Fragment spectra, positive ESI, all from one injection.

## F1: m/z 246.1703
VS, 70-100% | 183.102 [C10H15O3+]
S, 30-70% | 165.091 [C10H13O2+]
M, 10-30% | 85.028 [C4H5O2+], 123.080, 137.096 [C9H13O+], 240.910, 246.170 [C12H24NO4+ precursor]
W, 0-10% | 125.060 [C7H9O2+], 171.107, 187.096 [C9H15O4+]
ID: The ion is C12H24NO4+. Retention 3.2 min.

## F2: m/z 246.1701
VS, 70-100% | 115.075 [C6H11O2+]
S, 30-70% | 97.065 [C6H9O+]
M, 10-30% | 109.065 [C7H9O+], 169.086 [C9H13O3+], 211.133 [C12H19O3+]
W, 0-10% | 83.013 [C4H3O2+], 87.081 [C5H11O+], 101.023 [C4H5O3+], 101.060 [C5H9O2+], 111.080 [C7H11O+], 123.080, 123.117 [C9H15+], 125.096 [C8H13O+], 147.117 [C11H15+], 153.091 [C9H13O2+], 165.127 [C11H17O+], 193.122 [C12H17O2+], 229.144 [C12H21O4+]
ID: The ion is C12H24NO4+. Retention 8.1 min.

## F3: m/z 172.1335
VS, 70-100% | 109.101 [C8H13+]
M, 10-30% | 148.977, 155.107 [C9H15O2+]
W, 0-10% | 81.070 [C6H9+], 83.086 [C6H11+], 95.086 [C7H11+], 111.081 [C7H11O+], 119.086 [C9H11+], 125.961, 130.967, 137.096 [C9H13O+]
ID: Likely formula C9H14O2 ([M+NH4]+, ion C9H18NO2+). Retention 4.2 min.

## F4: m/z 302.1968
VS, 70-100% | 209.117 [C12H17O3+], 249.149 [C15H21O3+], 267.159 [C15H23O4+]
M, 10-30% | 99.044 [C5H7O2+], 123.080, 141.091 [C8H13O2+], 167.107 [C10H15O2+], 189.127 [C13H17O+], 191.106 [C12H15O2+], 207.138 [C13H19O2+], 231.139 [C15H19O2+]
W, 0-10% | 101.060 [C5H9O2+], 111.080 [C7H11O+], 121.101 [C9H13+], 139.075 [C8H11O2+], 149.096 [C10H13O+], 197.117 [C11H17O3+], 213.128 [C15H17O+]
ID: The ion is C15H28NO5+. Retention 5.4 min.

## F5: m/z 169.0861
VS, 70-100% | 169.086 [C9H13O3+ precursor]
M, 10-30% | 81.070 [C6H9+], 109.065 [C7H9O+], 123.080
W, 0-10% | 79.054 [C6H7+], 86.956, 86.964, 91.054 [C7H7+], 93.070 [C7H9+], 95.086 [C7H11+], 99.081 [C6H11O+], 111.044 [C6H7O2+], 123.117, 127.075 [C7H11O2+], 133.101, 140.047, 141.091 [C8H13O2+], 151.076 [C9H11O2+]
ID: Likely formula C9H12O3 ([M+H]+, ion C9H13O3+). Retention 6.6 min.
Ranked candidates for C9H12O3 [M+H]+: 40% 3-methyl-2-(3-oxobutyl)-2H-furan-5-one, CC(=O)CCC1OC(=O)C=C1C | 10% 3,5-dimethyl-5-(2-oxopropyl)furan-2-one, CC(=O)CC1(C)C=C(C)C(=O)O1 | 5% CC(=O)CCC1=C(C)COC1=O (in silico) | 45% none of these

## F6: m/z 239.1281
VS, 70-100% | 105.034 [C7H5O+], 163.075 [C10H11O2+]
M, 10-30% | 123.080
W, 0-10% | 89.060 [C4H9O2+], 117.091 [C6H13O2+], 121.101 [C9H13+], 123.043, 133.086, 163.112, 181.085, 239.127 [C13H19O4+ precursor]
ID: Likely formula C13H18O4 ([M+H]+, ion C13H19O4+). Retention 7.6 min.

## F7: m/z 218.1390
VS, 70-100% | 183.102 [C10H15O3+]
M, 10-30% | 99.044 [C5H7O2+], 155.107 [C9H15O2+], 165.091 [C10H13O2+]
W, 0-10% | 95.086, 123.080, 125.060 [C7H9O2+], 127.075 [C7H11O2+], 137.096 [C9H13O+], 141.091 [C8H13O2+], 200.128
ID: Likely formula C10H16O4 ([M+NH4]+, ion C10H20NO4+). Retention 3.2 min.
Ranked candidates for C10H16O4 [M+NH4]+: 18% 6,9-dioxo-decanoic acid, CC(=O)CCC(=O)CCCCC(=O)O | 82% none of these

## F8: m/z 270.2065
VS, 70-100% | 170.118 [C9H16NO2+]
S, 30-70% | 252.196 [C15H26NO2+]
M, 10-30% | 100.112 [C6H14N+], 124.112 [C8H14N+], 152.107 [C9H14NO+], 270.206 [C15H28NO3+ precursor]
W, 0-10% | 83.086 [C6H11+], 107.085
ID: Likely formula C15H27NO3 ([M+H]+, ion C15H28NO3+). Retention 7.5 min.

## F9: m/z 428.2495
VS, 70-100% | 89.060 [C4H9O2+], 411.223 [C18H35O10+]
S, 30-70% | 87.044 [C4H7O2+], 99.044 [C5H7O2+], 111.044 [C6H7O2+], 133.086 [C6H13O3+]
M, 10-30% | 83.049 [C5H7O+], 131.070 [C6H11O3+], 137.060 [C8H9O2+], 140.068, 155.070 [C8H11O3+], 173.081 [C8H13O4+], 199.097 [C10H15O4+], 261.134
W, 0-10% | 81.034 [C5H5O+], 107.070 [C4H11O3+], 125.060 [C7H9O2+], 305.160
ID: Likely formula C18H34O10 ([M+NH4]+, ion C18H38NO10+). Retention 3.6 min.

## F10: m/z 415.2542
VS, 70-100% | 89.060 [C4H9O2+]
S, 30-70% | 133.086 [C6H13O3+]
M, 10-30% | 177.112 [C8H17O4+]
W, 0-10% | 87.044 [C4H7O2+], 269.199
ID: [M+H]+ of C18H38O10: Nonaethylene glycol, OCCOCCOCCOCCOCCOCCOCCOCCOCCO. Retention 3.9 min.
Ranked candidates for C18H38O10 [M+H]+: 91% Nonaethylene glycol, OCCOCCOCCOCCOCCOCCOCCOCCOCCO | 9% none of these

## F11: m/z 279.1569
VS, 70-100% | 279.157 [C14H24NaO4+ precursor]
M, 10-30% | 80.948, 221.115 [C11H18NaO3+]
W, 0-10% | 97.065 [C6H9O+], 101.059, 123.042, 149.023, 161.134, 163.073 [C8H12NaO2+], 164.976, 179.105 [C9H16NaO2+], 191.105 [C10H16NaO2+], 203.104 [C11H16NaO2+], 261.146 [C14H22NaO3+]
ID: Likely formula C14H24O4 ([M+Na]+, ion C14H24NaO4+). Retention 6.8 min.

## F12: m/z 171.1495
VS, 70-100% | 89.071 [C3H9N2O+], 171.149 [C9H19N2O+ precursor]
M, 10-30% | 83.086 [C6H11+], 88.953
W, 0-10% | 100.112 [C6H14N+], 106.963, 111.081 [C7H11O+], 125.096 [C8H13O+]
ID: Likely formula C9H18N2O ([M+H]+, ion C9H19N2O+). Retention 5.6 min.
Ranked candidates for C9H18N2O [M+H]+: 8% 2-amino-N-cyclohexylpropanamide, CC(N)C(=O)NC1CCCCC1 | 4% 2-(methylamino)-N-(1-methylcyclopentyl)acetamide, CNCC(=O)NC1(C)CCCC1 | 4% 1-Cyclohexyl-3-ethylurea, CCNC(=O)NC1CCCCC1 | 84% none of these

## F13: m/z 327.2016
VS, 70-100% | 89.060 [C4H9O2+]
S, 30-70% | 133.086 [C6H13O3+]
M, 10-30% | 177.112 [C8H17O4+]
W, 0-10% | 327.204 [C14H31O8+ precursor]
ID: [M+H]+ of C14H30O8: heptaethylene glycol, OCCOCCOCCOCCOCCOCCOCCO. Retention 3.3 min.
Ranked candidates for C14H30O8 [M+H]+: 98% heptaethylene glycol, OCCOCCOCCOCCOCCOCCOCCO | 2% none of these

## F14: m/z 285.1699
VS, 70-100% | 209.117 [C12H17O3+], 249.149 [C15H21O3+]
S, 30-70% | 167.107 [C10H15O2+], 189.127 [C13H17O+], 267.159 [C15H23O4+]
M, 10-30% | 99.044 [C5H7O2+], 101.060 [C5H9O2+], 107.086 [C8H11+], 111.080 [C7H11O+], 121.101 [C9H13+], 123.042, 123.080, 149.096 [C10H13O+], 171.117 [C13H15+], 173.096 [C12H13O+], 191.107 [C12H15O2+], 207.138 [C13H19O2+], 231.138 [C15H19O2+]
ID: The ion is C15H25O5+. Retention 4.7 min.

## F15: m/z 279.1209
VS, 70-100% | 279.121 [C13H20NaO5+ precursor]
M, 10-30% | 191.104 [C10H16NaO2+]
W, 0-10% | 76.941, 80.948, 90.977, 116.079, 119.086 [C9H11+], 123.081, 149.023 [C8H5O3+], 215.060, 217.120 [C12H18NaO2+], 221.115 [C11H18NaO3+], 233.070, 233.115 [C12H18NaO3+], 261.110 [C13H18NaO4+], 261.149
ID: Likely formula C13H20O5 ([M+Na]+, ion C13H20NaO5+). Another ion of the same compound would help confirm this. Retention 5.1 min.

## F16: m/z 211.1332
VS, 70-100% | 153.091 [C9H13O2+]
S, 30-70% | 99.044 [C5H7O2+]
M, 10-30% | 80.948, 93.070 [C7H9+], 109.065 [C7H9O+], 133.101 [C10H13+], 135.081 [C9H11O+], 151.112 [C10H15O+], 175.112 [C12H15O+], 193.122 [C12H17O2+], 211.132 [C12H19O3+ precursor]
W, 0-10% | 81.070 [C6H9+], 107.085 [C8H11+], 109.101 [C8H13+], 111.081 [C7H11O+], 123.080, 141.091 [C8H13O2+], 147.117 [C11H15+]
ID: The ion is C12H19O3+. Retention 4.2 min.

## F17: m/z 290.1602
VS, 70-100% | 169.086 [C9H13O3+]
M, 10-30% | 101.060 [C5H9O2+], 109.065 [C7H9O+], 111.044 [C6H7O2+], 127.076 [C7H11O2+], 139.112 [C9H15O+], 167.107 [C10H15O2+], 185.118 [C10H17O3+], 227.128 [C12H19O4+], 273.133 [C13H21O6+], 290.160 [C13H24NO6+ precursor]
W, 0-10% | 121.101 [C9H13+], 123.081, 123.117 [C9H15+], 157.123 [C9H17O2+], 209.117, 237.112 [C13H17O4+], 255.123 [C13H19O5+]
ID: The ion is C13H24NO6+. Retention 3.9 min.

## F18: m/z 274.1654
VS, 70-100% | 193.123 [C12H17O2+], 239.128 [C13H19O4+]
S, 30-70% | 101.060 [C5H9O2+], 111.044 [C6H7O2+], 111.081 [C7H11O+], 113.060 [C6H9O2+], 211.133 [C12H19O3+], 221.118 [C13H17O3+], 257.139 [C13H21O5+]
M, 10-30% | 109.065 [C7H9O+], 147.117 [C11H15+], 151.112 [C10H15O+], 169.123 [C10H17O2+], 175.112 [C12H15O+], 203.107 [C13H15O2+], 274.166 [C13H24NO5+ precursor]
W, 0-10% | 183.102 [C10H15O3+], 183.138 [C11H19O2+]
ID: The ion is C13H24NO5+. Retention 5.1 min.

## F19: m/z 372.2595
VS, 70-100% | 89.060 [C4H9O2+], 133.086 [C6H13O3+], 327.201 [C14H31O8+]
M, 10-30% | 140.068, 177.112 [C8H17O4+]
W, 0-10% | 86.060, 221.138, 372.260 [C16H38NO8+ precursor]
ID: Likely formula C16H34O8 ([M+NH4]+, ion C16H38NO8+). Retention 3.3 min.
Ranked candidates for C16H34O8 [M+NH4]+: 20% CCOCCOCCOCCOCCOCCOCCOCCO | 80% none of these

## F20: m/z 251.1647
VS, 70-100% | 169.122 [C10H17O2+], 193.084, 251.165 [C15H23O3+ precursor]
S, 30-70% | 93.070 [C7H9+], 111.081 [C7H11O+], 123.081, 133.101 [C10H13+], 151.112 [C10H15O+], 233.154 [C15H21O2+]
M, 10-30% | 85.065 [C5H9O+], 99.044 [C5H7O2+], 105.070 [C8H9+], 107.086 [C8H11+], 109.065 [C7H9O+], 125.096 [C8H13O+], 135.081 [C9H11O+], 175.112 [C12H15O+], 215.143 [C15H19O+]
ID: The ion is C15H23O3+. Retention 5.2 min.

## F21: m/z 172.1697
VS, 70-100% | 172.170 [C10H22NO+ precursor]
M, 10-30% | 116.107 [C6H14NO+], 130.159 [C8H20N+]
W, 0-10% | 107.951, 130.966, 148.977
ID: Likely formula C10H21NO ([M+H]+, ion C10H22NO+). Retention 8.4 min.
Ranked candidates for C10H21NO [M+H]+: 17% N,N-Dibutylacetamide, CCCCN(CCCC)C(C)=O | 83% none of these

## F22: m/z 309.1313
VS, 70-100% | 309.132 [C14H22NaO6+ precursor]
M, 10-30% | 247.131 [C13H20NaO3+]
W, 0-10% | 80.948, 125.022 [C4H6NaO3+], 207.099 [C10H16NaO3+], 251.127 [C14H19O4+], 291.120 [C14H20NaO5+]
ID: Likely formula C14H22O6 ([M+Na]+, ion C14H22NaO6+). Retention 4.0 min.

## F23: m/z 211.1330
VS, 70-100% | 99.044 [C5H7O2+]
S, 30-70% | 95.049 [C6H7O+], 153.091 [C9H13O2+], 169.122 [C10H17O2+]
M, 10-30% | 109.065 [C7H9O+], 135.081 [C9H11O+], 151.112 [C10H15O+]
W, 0-10% | 80.948, 93.070 [C7H9+], 95.086, 111.081, 123.042, 133.101 [C10H13+], 175.112, 193.120, 211.132 [C12H19O3+ precursor]
ID: The ion is C12H19O3+. Retention 3.6 min.

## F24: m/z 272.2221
VS, 70-100% | 254.212 [C15H28NO2+]
M, 10-30% | 95.086 [C7H11+], 109.101 [C8H13+], 195.138 [C12H19O2+], 208.206 [C14H26N+]
W, 0-10% | 81.070 [C6H9+], 83.086 [C6H11+], 100.112 [C6H14N+], 107.086 [C8H11+], 111.044 [C6H7O2+], 121.101 [C9H13+], 135.117 [C10H15+], 152.144 [C10H18N+], 191.180 [C14H23+], 209.190 [C14H25O+], 227.175, 236.201 [C15H26NO+], 255.160
ID: Likely formula C15H29NO3 ([M+H]+, ion C15H30NO3+). Retention 8.8 min.
Ranked candidates for C15H29NO3 [M+H]+: 16% 15-amino-15-oxopentadecanoic acid, NC(=O)CCCCCCCCCCCCCC(=O)O (in silico) | 84% none of these

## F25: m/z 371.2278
VS, 70-100% | 89.060 [C4H9O2+]
S, 30-70% | 133.086 [C6H13O3+]
M, 10-30% | 177.112 [C8H17O4+]
W, 0-10% | 87.044 [C4H7O2+], 371.232 [C16H35O9+ precursor]
ID: [M+H]+ of C16H34O9: Octaethylene glycol, OCCOCCOCCOCCOCCOCCOCCOCCO. Likely class: Organooxygen compounds. Retention 3.6 min.
Ranked candidates for C16H34O9 [M+H]+: 92% Octaethylene glycol, OCCOCCOCCOCCOCCOCCOCCOCCO | 8% none of these

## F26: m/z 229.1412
VS, 70-100% | 229.142 [C10H22NaO4+ precursor]
S, 30-70% | 109.065 [C7H9O+]
M, 10-30% | 81.070 [C6H9+], 107.086 [C8H11+], 109.101 [C8H13+], 123.117 [C9H15+], 135.081, 147.117, 169.086, 175.112, 193.123
W, 0-10% | 101.060 [C5H9O2+], 119.086 [C9H11+], 123.081, 165.127, 173.117 [C9H17O3+], 183.138, 211.128
ID: [M+Na]+ of C10H22O4: Triethylene glycol monobutyl ether, CCCCOCCOCCOCCO. Another ion of the same compound would help confirm this. Retention 5.4 min.

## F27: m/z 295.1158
VS, 70-100% | 295.116 [C13H20NaO6+ precursor]
S, 30-70% | 237.110 [C11H18NaO4+]
M, 10-30% | 123.042, 179.068 [C8H12NaO3+], 195.099 [C9H16NaO3+], 207.100 [C10H16NaO3+]
W, 0-10% | 80.948, 90.977, 123.081, 158.964, 177.089 [C9H14NaO2+], 189.093, 231.054, 237.134, 249.110 [C12H18NaO4+], 270.718, 277.142
ID: The ion is C13H20NaO6+. Retention 4.2 min.

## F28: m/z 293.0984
VS, 70-100% | 160.061 [C6H10NO4+]
S, 30-70% | 132.066 [C5H10NO3+]
M, 10-30% | 293.098 [C10H17N2O8+ precursor]
W, 0-10% | 86.060 [C4H8NO+], 88.039 [C3H6NO2+], 114.055 [C5H8NO2+]
ID: Neutral formula C10H16N2O8 ([M+H]+); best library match EDTA, SMILES O=C(O)CN(CCN(CC(=O)O)CC(=O)O)CC(=O)O. Retention 0.8 min.

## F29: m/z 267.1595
VS, 70-100% | 209.117 [C12H17O3+], 249.148 [C15H21O3+]
S, 30-70% | 123.081, 191.107 [C12H15O2+], 267.158 [C15H23O4+ precursor]
M, 10-30% | 99.044 [C5H7O2+], 111.081 [C7H11O+], 125.060 [C7H9O2+], 139.076 [C8H11O2+], 141.091 [C8H13O2+], 149.096 [C10H13O+], 167.107 [C10H15O2+], 179.105, 189.128 [C13H17O+], 193.084, 207.139 [C13H19O2+], 209.079, 231.138 [C15H19O2+]
ID: The ion is C15H23O4+. Retention 5.4 min.

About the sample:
Organism listed for the study: Coral
MS platform: Q Exactive
Study: Coral Organelles
Keywords: Coral, non-targted metabolomics
MassIVE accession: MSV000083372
